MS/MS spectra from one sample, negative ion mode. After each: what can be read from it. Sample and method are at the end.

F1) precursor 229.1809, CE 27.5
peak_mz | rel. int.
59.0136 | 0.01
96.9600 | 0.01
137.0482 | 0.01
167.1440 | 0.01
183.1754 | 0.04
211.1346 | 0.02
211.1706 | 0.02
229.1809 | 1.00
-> Ion formula C13H25O3-; adduct and structure open. Estimated probability 1.00.
Peak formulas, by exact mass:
  m/z 59.0136 C2H3O2- (loss of C11H22O)
  m/z 167.1440 C11H19O- (loss of C2H6O2)
  m/z 183.1754 C12H23O- (loss of CH2O2)
  m/z 211.1706 C13H23O2- (loss of H2O)
  m/z 229.1809 C13H25O3- (precursor)

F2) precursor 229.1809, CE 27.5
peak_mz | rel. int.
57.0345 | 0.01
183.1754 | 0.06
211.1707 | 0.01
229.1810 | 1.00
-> Ion formula C13H25O3-; adduct and structure open. Estimated probability 1.00.
Peak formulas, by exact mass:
  m/z 57.0345 C3H5O- (loss of C10H20O2)
  m/z 183.1754 C12H23O- (loss of CH2O2)
  m/z 211.1707 C13H23O2- (loss of H2O)
  m/z 229.1810 C13H25O3- (precursor)

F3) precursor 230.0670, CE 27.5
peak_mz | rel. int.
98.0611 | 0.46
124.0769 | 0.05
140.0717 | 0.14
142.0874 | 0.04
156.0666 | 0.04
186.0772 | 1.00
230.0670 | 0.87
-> Ion formula C9H12NO6-; adduct and structure open. Estimated probability 1.00.
Peak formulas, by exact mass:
  m/z 98.0611 C5H8NO- (loss of C4H4O5)
  m/z 124.0769 C7H10NO- (loss of C2H2O5)
  m/z 140.0717 C7H10NO2- (loss of C2H2O4)
  m/z 142.0874 C7H12NO2- (loss of C2O4)
  m/z 186.0772 C8H12NO4- (loss of CO2)
  m/z 230.0670 C9H12NO6- (precursor)

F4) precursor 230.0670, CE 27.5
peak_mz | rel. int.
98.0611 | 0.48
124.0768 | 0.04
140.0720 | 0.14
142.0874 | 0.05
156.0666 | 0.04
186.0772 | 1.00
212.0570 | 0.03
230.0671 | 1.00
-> Ion formula C9H12NO6-; adduct and structure open. Likely class: Carboxylic acids and derivatives. Estimated probability 1.00.
Peak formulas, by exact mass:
  m/z 98.0611 C5H8NO- (loss of C4H4O5)
  m/z 140.0720 C7H10NO2- (loss of C2H2O4)
  m/z 142.0874 C7H12NO2- (loss of C2O4)
  m/z 156.0666 C7H10NO3- (loss of C2H2O3)
  m/z 186.0772 C8H12NO4- (loss of CO2)
  m/z 230.0671 C9H12NO6- (precursor)

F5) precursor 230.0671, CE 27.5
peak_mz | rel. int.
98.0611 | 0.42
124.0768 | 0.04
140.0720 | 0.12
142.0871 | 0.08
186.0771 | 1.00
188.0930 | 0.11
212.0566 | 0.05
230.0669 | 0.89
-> Ion formula C9H12NO6-; adduct and structure open. Likely class: Carboxylic acids and derivatives. Estimated probability 1.00.
Peak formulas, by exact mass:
  m/z 98.0611 C5H8NO- (loss of C4H4O5)
  m/z 124.0768 C7H10NO- (loss of C2H2O5)
  m/z 140.0720 C7H10NO2- (loss of C2H2O4)
  m/z 142.0871 C7H12NO2- (loss of C2O4)
  m/z 186.0771 C8H12NO4- (loss of CO2)
  m/z 212.0566 C9H10NO5- (loss of H2O)
  m/z 230.0669 C9H12NO6- (precursor)

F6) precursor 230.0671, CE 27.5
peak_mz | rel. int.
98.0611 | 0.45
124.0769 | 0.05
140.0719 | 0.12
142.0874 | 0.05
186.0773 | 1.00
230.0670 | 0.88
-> Ion formula C9H12NO6-; adduct and structure open. Likely class: Carboxylic acids and derivatives. Estimated probability 1.00.
Peak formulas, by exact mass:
  m/z 98.0611 C5H8NO- (loss of C4H4O5)
  m/z 124.0769 C7H10NO- (loss of C2H2O5)
  m/z 140.0719 C7H10NO2- (loss of C2H2O4)
  m/z 142.0874 C7H12NO2- (loss of C2O4)
  m/z 186.0773 C8H12NO4- (loss of CO2)
  m/z 230.0670 C9H12NO6- (precursor)

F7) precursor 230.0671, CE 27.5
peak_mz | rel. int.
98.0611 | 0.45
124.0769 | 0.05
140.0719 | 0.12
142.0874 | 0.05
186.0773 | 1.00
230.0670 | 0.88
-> Ion formula C9H12NO6-; adduct and structure open. Estimated probability 1.00.
Peak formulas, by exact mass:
  m/z 98.0611 C5H8NO- (loss of C4H4O5)
  m/z 124.0769 C7H10NO- (loss of C2H2O5)
  m/z 140.0719 C7H10NO2- (loss of C2H2O4)
  m/z 142.0874 C7H12NO2- (loss of C2O4)
  m/z 186.0773 C8H12NO4- (loss of CO2)
  m/z 230.0670 C9H12NO6- (precursor)

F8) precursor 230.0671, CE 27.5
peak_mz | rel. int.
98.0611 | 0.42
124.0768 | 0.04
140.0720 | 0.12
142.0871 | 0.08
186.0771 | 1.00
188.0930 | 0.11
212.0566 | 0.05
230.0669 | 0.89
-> Ion formula C9H12NO6-; adduct and structure open. Estimated probability 1.00.
Peak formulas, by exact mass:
  m/z 98.0611 C5H8NO- (loss of C4H4O5)
  m/z 124.0768 C7H10NO- (loss of C2H2O5)
  m/z 140.0720 C7H10NO2- (loss of C2H2O4)
  m/z 142.0871 C7H12NO2- (loss of C2O4)
  m/z 186.0771 C8H12NO4- (loss of CO2)
  m/z 212.0566 C9H10NO5- (loss of H2O)
  m/z 230.0669 C9H12NO6- (precursor)

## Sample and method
Species named by the depositors: Coptis chinensis
MS platform: Q Exactive
Dataset: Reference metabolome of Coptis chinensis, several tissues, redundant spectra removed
